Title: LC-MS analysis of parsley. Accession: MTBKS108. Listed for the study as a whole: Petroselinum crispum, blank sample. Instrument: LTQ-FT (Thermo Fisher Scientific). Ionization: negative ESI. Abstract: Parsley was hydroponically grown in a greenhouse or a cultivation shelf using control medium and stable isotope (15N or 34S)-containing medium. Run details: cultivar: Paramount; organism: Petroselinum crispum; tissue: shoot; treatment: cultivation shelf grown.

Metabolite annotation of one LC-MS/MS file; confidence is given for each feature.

spec = Spectrum(spectrum=759, ce=35, rt_s=2134, precursor_mz=379.1607, z="1-", ions=[(131.0349,5,"C5H7O4-"),(149.0454,100,"C5H9O5-"),(150.0489,3),(161.0455,11,"C6H9O5-"),(179.0561,10,"C6H11O6-"),(191.0562,5,"C7H11O6-"),(221.0667,3),(247.1185,5,"C11H19O6-"),(251.0770,7,"C9H15O8-"),(293.0876,4,"C11H17O9- (loss of C5H10O)")])
Interpretation: The ion is C16H27O10-. Likely class: Fatty Acyls. (p = 1.00)

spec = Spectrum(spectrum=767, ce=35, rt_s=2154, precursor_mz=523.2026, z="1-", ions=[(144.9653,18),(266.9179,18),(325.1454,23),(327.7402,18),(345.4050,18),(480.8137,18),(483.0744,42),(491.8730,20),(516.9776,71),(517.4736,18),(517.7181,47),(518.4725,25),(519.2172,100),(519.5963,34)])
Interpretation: No annotation.

spec = Spectrum(spectrum=770, ce=35, rt_s=2162, precursor_mz=483.2079, z="1-", ions=[(157.0142,10,"C6H5O5-"),(161.0453,21,"C6H9O5-"),(175.0245,48,"C6H7O6-"),(307.1758,92,"C14H27O7-"),(351.2019,21,"C16H31O8-"),(377.1821,11,"C17H29O9-"),(403.1971,15,"C19H31O9- (loss of CH4O4)"),(423.1866,100,"C18H31O11- (loss of C2H4O2)"),(437.2039,8,"C19H33O11- (loss of CH2O2)"),(447.1859,10,"C20H31O11- (loss of 2 H2O)"),(448.2632,5),(449.9417,5),(465.1976,29,"C20H33O12- (loss of H2O)"),(483.2081,45,"precursor")])
Interpretation: The ion is C20H35O13-. (p = 0.95)

spec = Spectrum(spectrum=773, ce=35, rt_s=2167, precursor_mz=371.0980, z="1-", ions=[(163.0401,47,"C9H7O3-"),(167.0350,12,"C8H7O4-"),(325.0929,100,"C15H17O8- (loss of CH2O2)")])
Interpretation: The ion is C16H19O10-. (p = 0.99)

spec = Spectrum(spectrum=775, ce=35, rt_s=2171, precursor_mz=651.1923, z="1-", ions=[(325.0931,100,"C15H17O8-"),(326.0966,23)])
Interpretation: The ion is C30H35O16-. (p = 0.96)

spec = Spectrum(spectrum=788, ce=35, rt_s=2206, precursor_mz=593.1503, z="1-", ions=[(353.0665,48,"C19H13O7-"),(354.0698,8),(383.0769,26,"C20H15O8-"),(384.0805,5),(413.0877,4,"C21H17O9-"),(455.0977,4,"C23H19O10-"),(473.1087,100,"C23H21O11-"),(474.1120,15),(485.1085,4,"C24H21O11-"),(503.1190,52,"C24H23O12- (loss of C3H6O3)"),(504.1228,8),(515.1191,5,"C25H23O12- (loss of C2H6O3)"),(533.1294,3),(575.1408,6,"C27H27O14- (loss of H2O)")])
Interpretation: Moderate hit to Vicenin 2, O=c1cc(-c2ccc(O)cc2)oc2c(C3OC(CO)C(O)C(O)C3O)c(O)c(C3OC(CO)C(O)C(O)C3O)c(O)c12; C27H30O15 as [M-H]-. The formula is firmer than the structure.

spec = Spectrum(spectrum=789, ce=35, rt_s=2207, precursor_mz=639.1561, z="1-", ions=[(315.0511,12,"C16H11O7-"),(357.0614,3),(477.1034,100,"C22H21O12-"),(478.1070,13),(519.1146,20,"C24H23O13-"),(520.1176,3)])
Interpretation: The ion is C28H31O17-. (p = 1.00)

spec = Spectrum(spectrum=813, ce=35, rt_s=2265, precursor_mz=695.1456, z="1-", ions=[(489.1041,22,"C23H21O12-"),(490.1075,11),(531.1150,5,"C25H23O13-"),(532.1171,3),(651.1561,100,"C29H31O17- (loss of CO2)"),(652.1600,67)])
Interpretation: Likely formula C30H32O19 ([M-H]-, ion C30H31O19-). (p = 0.97)

spec = Spectrum(spectrum=818, ce=35, rt_s=2280, precursor_mz=375.1658, z="1-", ions=[(98.9982,6),(110.1418,5),(111.0428,5),(161.0458,43,"C6H9O5-"),(163.8760,12),(164.0477,5),(215.7994,6),(216.0849,5),(216.1090,5),(216.1588,6),(243.9728,5),(258.2464,12),(329.1604,100,"C16H25O7- (loss of CH2O2)"),(329.1944,5)])
Interpretation: The ion is C17H27O9-. (p = 0.96)

spec = Spectrum(spectrum=820, ce=35, rt_s=2287, precursor_mz=725.1555, z="1-", ions=[(519.1141,100,"C24H23O13-"),(520.1182,33),(521.1213,6),(561.1260,16,"C26H25O14-"),(562.1298,5),(585.1259,4,"C28H25O14-"),(603.1369,3),(681.1678,49,"C30H33O18- (loss of CO2)"),(682.1718,19),(683.1749,4),(725.1594,2,"precursor")])
Interpretation: Likely formula C31H34O20 ([M-H]-, ion C31H33O20-). (p = 0.96)

spec = Spectrum(spectrum=821, ce=35, rt_s=2289, precursor_mz=583.2025, z="1-", ions=[(195.0663,13,"C10H11O4-"),(196.0697,3),(375.1452,100,"C20H23O7-"),(376.1487,37),(537.1990,33,"C26H33O12- (loss of CH2O2)"),(538.2027,10)])
Interpretation: The ion is C27H35O14-. Likely class: Lignan glycosides. (p = 1.00)

spec = Spectrum(spectrum=831, ce=35, rt_s=2316, precursor_mz=327.1083, z="1-", ions=[(143.0349,2),(147.0451,100,"C9H7O2-"),(165.0557,7,"C9H9O3-")])
Interpretation: Likely formula C15H20O8 ([M-H]-, ion C15H19O8-). (p = 0.98)

spec = Spectrum(spectrum=835, ce=35, rt_s=2327, precursor_mz=431.1918, z="1-", ions=[(153.0918,4),(205.1231,2),(223.1338,4),(385.1862,100,"C19H29O8- (loss of CH2O2)"),(386.1896,22)])
Interpretation: The ion is C20H31O10-. (p = 0.92)

spec = Spectrum(spectrum=861, ce=35, rt_s=2395, precursor_mz=365.1815, z="1-", ions=[(157.1234,21,"C9H17O2-"),(159.0296,5,"C6H7O5-"),(161.0454,9,"C6H9O5-"),(203.1289,43,"C10H19O4-"),(245.1393,5,"C12H21O5-"),(301.1654,9,"C15H25O6- (loss of CH2O2 + H2O)"),(319.1763,11,"C15H27O7- (loss of CH2O2)"),(347.1711,100,"C16H27O8- (loss of H2O)"),(365.1815,98,"precursor")])
Interpretation: The ion is C16H29O9-. (p = 0.99)

spec = Spectrum(spectrum=868, ce=35, rt_s=2414, precursor_mz=461.1668, z="1-", ions=[(149.0456,14,"C5H9O5-"),(161.0455,17,"C6H9O5-"),(187.1130,10,"C13H15O-"),(191.0563,24,"C7H11O6-"),(281.0946,7),(293.0882,52,"C11H17O9-"),(329.1603,100,"C16H25O7-"),(360.3500,6),(367.0667,8),(367.1244,74,"C14H23O11- (loss of C6H6O)"),(415.1596,19,"C19H27O10- (loss of CH2O2)"),(425.2014,8),(437.4175,10),(443.1924,16)])
Interpretation: The ion is C20H29O12-. (p = 0.96)

spec = Spectrum(spectrum=885, ce=35, rt_s=2464, precursor_mz=439.1816, z="1-", ions=[(157.0139,23,"C6H5O5-"),(161.0453,35,"C6H9O5-"),(175.0245,65,"C6H7O6-"),(263.1497,82,"C12H23O6-"),(307.1759,34,"C14H27O7-"),(321.1556,13,"C14H25O8-"),(359.1711,6,"C17H27O8- (loss of CH4O4)"),(377.1811,29,"C17H29O9- (loss of CH2O3)"),(379.1604,100,"C16H27O10- (loss of C2H4O2)"),(393.1761,43,"C17H29O10- (loss of CH2O2)"),(394.1792,11),(403.1631,6),(421.1713,57,"C18H29O11- (loss of H2O)"),(439.1799,6,"precursor")])
Interpretation: The ion is C18H31O12-. (p = 1.00)

spec = Spectrum(spectrum=891, ce=35, rt_s=2479, precursor_mz=371.0981, z="1-", ions=[(231.0510,5,"C9H11O7-"),(249.0613,100,"C9H13O8-"),(353.0880,6,"C16H17O9- (loss of H2O)")])
Interpretation: The ion is C16H19O10-. (p = 0.99)

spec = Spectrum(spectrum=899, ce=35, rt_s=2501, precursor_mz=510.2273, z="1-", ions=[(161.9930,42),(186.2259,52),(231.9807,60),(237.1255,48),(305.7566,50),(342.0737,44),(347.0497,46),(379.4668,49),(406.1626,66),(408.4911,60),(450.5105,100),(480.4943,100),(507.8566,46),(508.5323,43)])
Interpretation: Unknown.

spec = Spectrum(spectrum=927, ce=35, rt_s=2581, precursor_mz=469.1350, z="1-", ions=[(161.0452,5,"C6H9O5-"),(325.0922,100,"C15H17O8-"),(326.0956,9),(367.1030,15,"C17H19O9-"),(407.1340,3),(425.1454,2)])
Interpretation: Likely formula C21H26O12 ([M-H]-, ion C21H25O12-). (p = 0.99)

spec = Spectrum(spectrum=941, ce=35, rt_s=2623, precursor_mz=347.1167, z="1-", ions=[(155.1077,25,"C9H15O2-"),(205.1598,4),(223.1703,5,"C14H23O2-"),(267.1600,100,"C15H23O4- (loss of SO3)"),(301.1192,4),(303.1269,8,"C14H23O5S- (loss of CO2)"),(319.1299,13),(329.1059,13,"C15H21O6S- (loss of H2O)")])
Interpretation: Likely formula C15H24O7S ([M-H]-, ion C15H23O7S-). (p = 0.96)

spec = Spectrum(spectrum=944, ce=35, rt_s=2630, precursor_mz=375.1660, z="1-", ions=[(161.0455,3),(329.1602,100,"C16H25O7- (loss of CH2O2)")])
Interpretation: The ion is C17H27O9-. (p = 0.99)

spec = Spectrum(spectrum=947, ce=35, rt_s=2641, precursor_mz=509.2237, z="1-", ions=[(394.8282,3),(438.7685,2),(463.2190,100,"C21H35O11- (loss of CH2O2)"),(483.0745,2),(491.2884,3)])
Interpretation: The ion is C22H37O13-. (p = 0.92)

spec = Spectrum(spectrum=962, ce=35, rt_s=2682, precursor_mz=395.1920, z="1-", ions=[(161.0454,11,"C6H9O5-"),(263.1498,100,"C12H23O6-"),(264.1533,5)])
Interpretation: The ion is C17H31O10-. (p = 0.90)

spec = Spectrum(spectrum=969, ce=35, rt_s=2702, precursor_mz=469.1349, z="1-", ions=[(161.0452,2),(163.0397,10,"C9H7O3-"),(305.0874,4),(325.0922,100,"C15H17O8-"),(367.1029,26,"C17H19O9-"),(407.1341,7,"C20H23O9- (loss of CH2O3)")])
Interpretation: Likely formula C21H26O12 ([M-H]-, ion C21H25O12-). (p = 0.98)

spec = Spectrum(spectrum=981, ce=35, rt_s=2735, precursor_mz=563.1402, z="1-", ions=[(269.0452,100,"C15H9O5-"),(270.0485,5),(431.0979,14,"C21H19O10-"),(443.0973,3)])
Interpretation: Likely formula C26H28O14 ([M-H]-, ion C26H27O14-). (p = 0.96).
Chance of each structure for C26H28O14 [M-H]-: Apiin, O=c1cc(-c2ccc(O)cc2)oc2cc(OC3OC(CO)C(O)C(O)C3OC3OCC(O)(CO)C3O)cc(O)c12 (26%); lucidin 3-O-beta-primveroside, O=C1c2ccccc2C(=O)c2c1cc(OC1OC(COC3OCC(O)C(O)C3O)C(O)C(O)C1O)c(CO)c2O (8%); O=c1cc(-c2ccc(O)cc2)oc2cc(OC3OC(CO)C(OC4OCC(O)(CO)C4O)C(O)C3O)cc(O)c12 (3%); O=c1c(-c2ccc(O)cc2)coc2cc(OC3OC(COC4OCC(O)C(O)C4O)C(O)C(O)C3O)cc(O)c12 (3%); not listed (60%)

spec = Spectrum(spectrum=988, ce=35, rt_s=2757, precursor_mz=563.1404, z="1-", ions=[(269.0453,100,"C15H9O5-"),(270.0487,15),(311.0557,3,"C17H11O6-"),(431.0980,17,"C21H19O10-"),(432.1014,4),(443.0976,5,"C22H19O10-")])
Interpretation: Neutral formula C26H28O14 ([M-H]-); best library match Apiin, SMILES O=c1cc(-c2ccc(O)cc2)oc2cc(OC3OC(CO)C(O)C(O)C3OC3OCC(O)(CO)C3O)cc(O)c12. Alternative with the same formula: Ambocin (O=c1c(-c2ccc(O)cc2)coc2cc(OC3OC(COC4OCC(O)(CO)C4O)C(O)C(O)C3O)cc(O)c12).

spec = Spectrum(spectrum=998, ce=35, rt_s=2784, precursor_mz=563.1404, z="1-", ions=[(269.0452,100,"C15H9O5-"),(270.0484,3),(311.0548,3),(413.0866,2),(431.0976,27,"C21H19O10-"),(443.0975,6,"C22H19O10-"),(519.2145,3)])
Interpretation: Likely formula C26H28O14 ([M-H]-, ion C26H27O14-). (p = 0.99).
Chance of each structure for C26H28O14 [M-H]-: Apiin, O=c1cc(-c2ccc(O)cc2)oc2cc(OC3OC(CO)C(O)C(O)C3OC3OCC(O)(CO)C3O)cc(O)c12 (20%); Glucofrangulin B, Cc1cc(O)c2c(c1)C(=O)c1cc(OC3(O)COCC3(O)CO)cc(OC3OC(CO)C(O)C(O)C3O)c1C2=O (5%); Ambocin, O=c1c(-c2ccc(O)cc2)coc2cc(OC3OC(COC4OCC(O)(CO)C4O)C(O)C(O)C3O)cc(O)c12 (3%); not listed (72%)

spec = Spectrum(spectrum=999, ce=35, rt_s=2787, precursor_mz=489.1974, z="1-", ions=[(175.0247,3),(199.0057,2),(427.1961,3),(429.1769,9,"C20H29O10- (loss of C2H4O2)"),(443.1928,100,"C21H31O10- (loss of CH2O2)"),(471.1877,8,"C22H31O11- (loss of H2O)"),(482.4308,3)])
Interpretation: The ion is C22H33O12-. (p = 0.94)

spec = Spectrum(spectrum=1024, ce=35, rt_s=2856, precursor_mz=467.2127, z="1-", ions=[(157.0138,11,"C6H5O5-"),(161.0452,26,"C6H9O5-"),(175.0245,45,"C6H7O6-"),(291.1808,84,"C14H27O6-"),(292.1842,13),(349.1864,18,"C16H29O8-"),(387.2013,6,"C19H31O8- (loss of CH4O4)"),(405.2125,29,"C19H33O9- (loss of CH2O3)"),(406.2154,6),(407.1918,100,"C18H31O10- (loss of C2H4O2)"),(408.1954,17),(421.2075,6,"C19H33O10- (loss of CH2O2)"),(431.1916,8,"C20H31O10- (loss of 2 H2O)"),(449.2023,25,"C20H33O11- (loss of H2O)")])
Interpretation: The ion is C20H35O12-. (p = 1.00)

spec = Spectrum(spectrum=1028, ce=35, rt_s=2864, precursor_mz=605.1505, z="1-", ions=[(269.0452,100,"C15H9O5-"),(270.0486,10),(311.0558,2),(443.0975,2),(473.1084,16,"C23H21O11-"),(545.1299,20,"C26H25O13- (loss of C2H4O2)"),(546.1345,3),(563.1403,30,"C26H27O14- (loss of C2H2O)"),(564.1430,5),(605.1508,5,"precursor")])
Interpretation: The ion is C28H29O15-. (p = 1.00)
